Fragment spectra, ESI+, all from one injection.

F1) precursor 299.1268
57.0719 (0.02)
96.9496 (0.12) = H2O2PS+
96.9595 (0.04)
112.9333 (0.01)
130.9388 (0.80) = H4O2PS2+
152.9144 (0.01)
153.0072 (0.04)
153.0201 (0.01)
153.0292 (0.02)
172.9351 (0.03)
178.9511 (0.02)
180.9875 (0.04)
186.9999 (1.00) = C4H12O2PS2+
194.9259 (0.02)
197.0960 (0.01)
240.1077 (0.03)
240.9866 (0.07)
243.0622 (0.32) = C8H20O2PS2+
299.1278 (0.50) = C12H28O2PS2+ (precursor)
Annotation: Ion C12H28O2PS2+, likely [M+H]+ of C12H27O2PS2; structure open. Observed at 9 s.
Ranked candidates for C12H27O2PS2 [M+H]+: 1-bis(butylsulfanyl)phosphoryloxybutane, CCCCOP(=O)(SCCCC)SCCCC, p=8%; CC(C)COP(=O)(SCC(C)C)SCC(C)C, p=8%; 2-bis(butan-2-ylsulfanyl)phosphoryloxybutane, CCC(C)OP(=O)(SC(C)CC)SC(C)CC, p=3%; other, p=81%

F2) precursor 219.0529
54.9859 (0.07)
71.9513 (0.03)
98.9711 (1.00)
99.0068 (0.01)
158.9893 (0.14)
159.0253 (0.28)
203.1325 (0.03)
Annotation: Unassigned. Observed at 16 s.

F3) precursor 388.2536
89.0603 (0.13) = C4H9O2+
133.0853 (0.18) = C6H13O3+
177.1120 (0.10) = C8H17O4+
221.1409 (0.02)
239.1515 (0.01)
265.1649 (0.01)
283.1750 (0.02)
327.2015 (0.03)
370.0530 (0.01)
371.2285 (1.00) = C16H35O9+
388.2540 (0.73) = C16H38NO9+ (precursor)
Annotation: Octaethylene glycol, OCCOCCOCCOCCOCCOCCOCCOCCO; C16H34O9, [M+NH4]+. No standard was run. Class: Organooxygen compounds. Observed at 20 s.
Ranked candidates for C16H34O9 [M+NH4]+: Octaethylene glycol, OCCOCCOCCOCCOCCOCCOCCOCCO, p=91%; other, p=9%

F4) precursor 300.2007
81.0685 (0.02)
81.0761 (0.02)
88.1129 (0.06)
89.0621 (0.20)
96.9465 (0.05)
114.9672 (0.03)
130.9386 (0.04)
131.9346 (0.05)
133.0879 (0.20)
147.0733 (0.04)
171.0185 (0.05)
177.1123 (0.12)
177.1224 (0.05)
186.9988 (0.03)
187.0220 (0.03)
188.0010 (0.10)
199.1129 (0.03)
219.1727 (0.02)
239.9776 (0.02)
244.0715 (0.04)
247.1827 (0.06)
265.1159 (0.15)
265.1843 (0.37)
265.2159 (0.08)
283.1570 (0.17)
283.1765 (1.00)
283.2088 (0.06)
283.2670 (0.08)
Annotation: No annotation. Observed at 26 s.

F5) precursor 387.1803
69.0361 (0.01)
77.0398 (0.03)
79.0558 (0.03)
93.0714 (0.02)
103.0559 (0.02)
105.0707 (1.00) = C8H9+
119.0496 (0.04)
121.0650 (0.11) = C8H9O+
129.0546 (0.02)
147.0648 (0.02)
263.0919 (0.02)
267.1221 (0.04) = C14H19O5+
281.1011 (0.04)
369.1724 (0.02)
387.1797 (1.00) = C22H27O6+ (precursor)
Annotation: Ion C22H27O6+, likely [M+H]+ of C22H26O6; structure open. Observed at 28 s.
Ranked candidates for C22H26O6 [M+H]+: Cc1ccc(C2OC3COC(c4ccc(C)cc4)OC3C(C(O)CO)O2)cc1, p=51%; Cc1ccc(C2OCC(C3OC(c4ccc(C)cc4)OC3C(O)CO)O2)cc1, p=5%; Cc1ccc(C2OCC(C(O)C(O)C3COC(c4ccc(C)cc4)O3)O2)cc1, p=4%; other, p=40%

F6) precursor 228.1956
55.0579 (0.12)
67.0552 (0.16) = C5H7+
69.0708 (0.11) = C5H9+
77.0418 (0.07)
81.0714 (0.08)
83.0873 (0.05)
91.0536 (0.06) = C7H7+
93.0694 (0.09) = C7H9+
95.0864 (0.15) = C7H11+
97.1024 (0.03)
109.1015 (0.10) = C8H13+
119.0851 (0.06) = C9H11+
121.1056 (0.07)
123.0792 (0.07)
123.1168 (0.06) = C9H15+
127.0818 (0.05)
133.1003 (0.14) = C10H13+
137.0955 (0.04)
149.0595 (0.09)
149.1323 (0.10) = C11H17+
151.1404 (0.05)
165.1601 (0.08)
168.1519 (0.04)
175.1473 (0.26) = C13H19+
175.1685 (0.05) = C10H23O2+
193.1581 (0.33) = C13H21O+
211.1701 (0.13) = C13H23O2+
228.1961 (1.00) = C13H26NO2+ (precursor)
Annotation: Composition C13H26NO2+; not identified further. Class: Fatty Acyls. Observed at 30 s.

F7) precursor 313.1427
57.0725 (0.01)
65.0376 (0.01)
65.0426 (0.03)
91.0549 (0.83) = C7H7+
121.0272 (0.04)
149.0228 (1.00) = C8H5O3+
205.0842 (0.21)
239.0537 (0.02)
239.0688 (0.03)
313.1414 (0.35) = C19H21O4+ (precursor)
Annotation: Benzyl butyl phthalate, CCCCOC(=O)c1ccccc1C(=O)OCc1ccccc1 or a close isomer (C19H20O4, [M+H]+). Observed at 62 s.
Ranked candidates for C19H20O4 [M+H]+: Benzyl butyl phthalate, CCCCOC(=O)c1ccccc1C(=O)OCc1ccccc1, p=42%; other, p=58%

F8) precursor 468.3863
57.0739 (0.01)
88.1120 (0.01)
89.0605 (0.05)
133.0862 (0.08)
177.1122 (0.05)
195.1254 (0.01)
239.1501 (0.01)
257.2549 (0.02)
283.1747 (0.31) = C12H27O7+
365.2534 (0.01)
365.2630 (0.01)
424.3370 (0.03)
433.3318 (0.01)
451.3628 (0.47) = C24H51O7+
451.4575 (0.02)
468.3887 (1.00) = C24H54NO7+ (precursor)
Annotation: Ion C24H54NO7+, likely [M+NH4]+ of C24H50O7; structure open. Class: Organooxygen compounds. Observed at 104 s.
Ranked candidates for C24H50O7 [M+NH4]+: Hexaethylene glycol monododecyl ether, CCCCCCCCCCCCOCCOCCOCCOCCOCCOCCO, p=45%; CCCCCCCCCCC(C)OCCOCCOCCOCCOCCOCCO (in silico), p=4%; CCCCCCCC(CCCC)OCCOCCOCCOCCOCCOCCO, p=3%; other, p=48%

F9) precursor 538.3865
104.1069 (0.03) = C5H14NO+
124.9989 (0.01)
184.0726 (0.14) = C5H15NO4P+
283.0503 (0.01)
283.2626 (0.25) = C18H35O2+
355.3171 (0.01)
520.3757 (0.07) = C27H55NO6P+
521.4022 (0.06)
536.6902 (0.01)
538.3864 (1.00) = C27H57NO7P+ (precursor)
Annotation: Lipid: LPC 19:0 (C27H56NO7P, [M+H]+). Observed at 171 s.

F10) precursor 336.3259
55.0570 (0.02)
67.0557 (0.03)
69.0709 (0.04) = C5H9+
81.0703 (0.04) = C6H9+
83.0869 (0.03)
93.0718 (0.02)
95.0869 (0.04)
97.1009 (0.02) = C7H13+
109.1002 (0.03) = C8H13+
111.1167 (0.02)
119.0851 (0.02) = C9H11+
121.1012 (0.02) = C9H13+
123.1151 (0.03)
135.1154 (0.04)
147.1189 (0.03)
149.1322 (0.02) = C11H17+
156.1542 (0.02)
161.1313 (0.03) = C12H17+
163.1465 (0.02)
175.1472 (0.02) = C13H19+
198.1867 (0.02)
240.2338 (0.02)
266.2435 (0.02)
275.2682 (0.02)
280.2555 (0.02)
301.2877 (0.14) = C22H37+
319.2995 (0.47) = C22H39O+
336.3257 (1.00) = C22H42NO+ (precursor)
Annotation: Composition C22H42NO+; not identified further. Observed at 232 s.

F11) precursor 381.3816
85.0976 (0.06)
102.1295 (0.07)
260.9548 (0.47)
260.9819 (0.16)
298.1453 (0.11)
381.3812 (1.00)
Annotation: Not annotated. Observed at 232 s.

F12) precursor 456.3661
57.0704 (0.04)
95.0871 (0.04)
97.1009 (0.03)
109.0997 (0.03)
111.1145 (0.04)
121.1042 (0.04)
123.1201 (0.03)
127.0769 (0.04)
137.0928 (0.03)
151.1438 (0.03)
163.1481 (0.04)
193.1189 (0.05)
275.2804 (0.03)
305.3184 (0.03)
315.3027 (0.20) = C23H39+
317.3272 (0.04)
333.3129 (0.44) = C23H41O+
335.3390 (0.06)
343.3030 (0.06)
351.3260 (0.55) = C23H43O2+
361.3078 (0.16) = C24H41O2+
377.3393 (0.07) = C25H45O2+
379.3212 (0.10) = C24H43O3+
395.3563 (0.11)
415.2715 (0.04)
421.3228 (0.10)
439.3404 (1.00) = C26H47O5+
456.3669 (0.58) = C26H50NO5+ (precursor)
Annotation: Ion C26H50NO5+, likely [M+NH4]+ of C26H46O5; structure open. Observed at 243 s.
Ranked candidates for C26H46O5 [M+NH4]+: CCCCCCCCCCCCCCCCCC=C1CC(CO)(COC(C)=O)OC1=O, p=46%; other, p=54%

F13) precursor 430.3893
88.1131 (0.01) = C5H14N+
98.0967 (0.01) = C6H12N+
102.1275 (0.01) = C6H16N+
156.1380 (0.03) = C9H18NO+
174.1484 (0.11) = C9H20NO2+
297.2784 (0.11) = C19H37O2+
395.3578 (0.01)
412.3761 (0.01) = C25H50NO3+
413.3629 (0.01) = C25H49O4+
430.3887 (1.00) = C25H52NO4+ (precursor)
Annotation: Ion C25H52NO4+, likely [M+H]+ of C25H51NO4; structure open. Class: Fatty Acyls. Observed at 248 s.
Ranked candidates for C25H51NO4 [M+H]+: CCCCCCCCCCCCCCCC(=O)OC(C)CN(CC(C)O)CC(C)O (in silico), p=17%; other, p=83%

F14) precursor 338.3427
55.0572 (0.04)
57.0728 (0.05)
69.0720 (0.07)
71.0874 (0.03)
81.0715 (0.04)
83.0871 (0.07)
95.0864 (0.05) = C7H11+
97.1021 (0.07) = C7H13+
107.0851 (0.03) = C8H11+
109.1015 (0.03) = C8H13+
111.0809 (0.03) = C7H11O+
111.1173 (0.04) = C8H15+
114.0919 (0.03) = C6H12NO+
121.1012 (0.05) = C9H13+
123.1171 (0.03) = C9H15+
125.0966 (0.03) = C8H13O+
128.1067 (0.03) = C7H14NO+
135.1168 (0.07) = C10H15+
149.1324 (0.06) = C11H17+
163.1482 (0.04) = C12H19+
226.2169 (0.03) = C14H28NO+
240.2318 (0.03) = C15H30NO+
254.2471 (0.03) = C16H32NO+
268.2643 (0.03) = C17H34NO+
282.2794 (0.03) = C18H36NO+
303.3047 (0.24) = C22H39+
321.3155 (0.39) = C22H41O+
338.3419 (1.00) = C22H44NO+ (precursor)
Annotation: Composition C22H44NO+; not identified further. Class: Fatty Acyls. Observed at 271 s.

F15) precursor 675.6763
303.3046 (0.07) = C22H39+
321.3154 (0.14) = C22H41O+
337.2712 (0.01)
338.3416 (1.00) = C22H44NO+
616.1772 (0.01)
675.6751 (0.29) = C44H87N2O2+ (precursor)
Annotation: Composition C44H87N2O2+; not identified further. Class: Fatty Acyls. Observed at 272 s.

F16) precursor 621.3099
57.0729 (0.01)
147.1168 (0.01)
159.0808 (0.01)
193.0412 (0.01)
205.0409 (0.01)
213.1636 (0.01)
215.1430 (0.03) = C15H19O+
223.0523 (0.09) = C11H12O3P+
241.0623 (0.01)
241.1944 (0.01)
243.1745 (0.01)
244.9972 (0.01)
271.2061 (0.06) = C19H27O+
279.1149 (0.08)
297.1257 (0.01)
321.0295 (0.01)
335.1771 (0.08)
377.0923 (0.01)
397.0601 (0.03) = C17H19O7P2+
433.1543 (0.04) = C19H31O7P2+
453.1230 (0.14) = C21H27O7P2+
509.1851 (0.43) = C25H35O7P2+
565.2482 (0.27) = C29H43O7P2+
619.3335 (0.01)
621.3096 (1.00) = C33H51O7P2+ (precursor)
Annotation: Ion C33H51O7P2+, likely [M+H]+ of C33H50O7P2; structure open. Class: Benzene and substituted derivatives. Observed at 284 s.
Ranked candidates for C33H50O7P2 [M+H]+: CC(C)(C)c1ccc(OP2OCC3(CO2)COP(=O)(Oc2ccc(C(C)(C)C)cc2C(C)(C)C)OC3)c(C(C)(C)C)c1, p=30%; CC(C)(C)c1ccc(OP2(=O)OCC3(CO2)COP(=O)(c2ccc(C(C)(C)C)cc2C(C)(C)C)OC3)c(C(C)(C)C)c1 (in silico), p=4%; other, p=66%

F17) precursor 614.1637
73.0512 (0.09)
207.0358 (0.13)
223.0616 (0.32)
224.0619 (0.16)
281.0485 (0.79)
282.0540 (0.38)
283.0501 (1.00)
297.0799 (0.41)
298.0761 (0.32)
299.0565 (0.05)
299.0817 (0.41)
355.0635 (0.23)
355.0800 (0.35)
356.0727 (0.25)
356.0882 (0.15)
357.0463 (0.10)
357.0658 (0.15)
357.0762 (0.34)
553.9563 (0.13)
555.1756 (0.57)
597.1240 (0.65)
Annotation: Unknown. Observed at 323 s.

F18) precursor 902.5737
339.2889 (0.05) = C21H39O3+
625.5154 (1.00)
885.5471 (0.16) = C47H82O13P+
902.5695 (0.17) = C47H85NO13P+ (precursor)
Annotation: Ion C47H85NO13P+, likely [M+NH4]+ of C47H81O13P; structure open. Class: Glycerophospholipids. Observed at 327 s.

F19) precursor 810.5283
184.0748 (0.01)
339.2867 (0.05) = C21H39O3+
339.3040 (0.02)
374.2663 (0.02)
393.2983 (0.02)
569.4516 (0.10) = C30H66O7P+
625.5153 (1.00)
693.4373 (0.07)
750.1191 (0.02)
752.4907 (0.05)
752.5186 (0.13) = C42H75NO8P+
752.5430 (0.07)
792.4905 (0.01)
810.5190 (0.73) = C44H77NO10P+ (precursor)
Annotation: Fragments are those of a phosphatidylserine. Mass fits PS 38:5, C44H76NO10P, as [M+H]+. Observed at 329 s.

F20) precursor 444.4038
71.0902 (0.03)
81.0731 (0.02)
97.1038 (0.02)
121.0987 (0.04)
129.0559 (0.01)
133.0900 (0.01)
139.1112 (0.10) = C9H15O+
149.0977 (0.02)
157.1237 (0.03)
167.1053 (0.02)
185.1169 (1.00) = C10H17O3+
203.1286 (0.04) = C10H19O4+
297.2433 (0.15)
315.1799 (0.03)
315.2561 (0.18)
427.3038 (0.08)
427.3783 (0.85) = C26H51O4+
444.4045 (0.18) = C26H54NO4+ (precursor)
Annotation: Composition C26H54NO4+; not identified further. Another ion of the same compound would help confirm this. Observed at 338 s.

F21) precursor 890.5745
327.2885 (0.06) = C20H39O3+
613.5173 (1.00) = C40H69O4+
779.5032 (0.01)
830.4694 (0.02)
832.6037 (0.01)
873.5406 (0.16)
890.5736 (0.22) = C46H85NO13P+ (precursor)
Annotation: PI 37:4, C46H81O13P, [M+NH4]+; phosphatidylinositol by its class-specific fragments. Observed at 340 s.

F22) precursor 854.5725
184.0713 (0.02)
476.3071 (0.01)
502.3292 (0.01)
577.5176 (1.00) = C37H69O4+
626.5215 (0.01)
794.5015 (0.02)
795.4692 (0.01)
837.5451 (0.14) = C43H82O13P+
Annotation: Level 3: PI 34:1 | C43H81O13P | [M+NH4]+. Observed at 343 s.

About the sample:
Sample origin: Homo sapiens
Study design: Obese subfertile women underwent a very low energy diet with liquid meal replacement or standard dietary counseling and education. Plasma was profiled before and after the intervention to assess metabolic effects of weight reduction.
Sample: material: plasma
Title: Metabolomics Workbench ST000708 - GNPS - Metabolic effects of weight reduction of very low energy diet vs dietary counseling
